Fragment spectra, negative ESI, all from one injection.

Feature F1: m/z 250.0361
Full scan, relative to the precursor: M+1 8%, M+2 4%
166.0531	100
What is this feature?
Formula only (level 4): C6H12F3NO4S, [M-H]-. It comes off at 44 s. Energy setting: 35.
Annotated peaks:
166.0531 = C5H9FNO4- (CH2F2S lost)

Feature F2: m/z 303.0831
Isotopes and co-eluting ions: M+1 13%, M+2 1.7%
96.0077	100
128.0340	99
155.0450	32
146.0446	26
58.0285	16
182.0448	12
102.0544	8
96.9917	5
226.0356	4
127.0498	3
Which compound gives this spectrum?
[M-H]- of spaglumic acid (C11H16N2O8); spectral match. CC(=O)NC(CC(=O)O)C(=O)NC(CCC(=O)O)C(=O)O. It comes off at 609 s. Energy setting: 35.
Annotated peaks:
226.0356 = C9H8NO6- (C2H7NO2 lost)

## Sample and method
Species: Mus musculus
Mass spectrometer: Thermo Q Exactive Orbitrap
Time: embryonic day 10
Health: diabetic pregnancy (hyperglycemic)
Treatment: 13C-glucose infusion of dam for 3 hours
Material: fetal heart
Genotype: Akita diabetic dam
Sample: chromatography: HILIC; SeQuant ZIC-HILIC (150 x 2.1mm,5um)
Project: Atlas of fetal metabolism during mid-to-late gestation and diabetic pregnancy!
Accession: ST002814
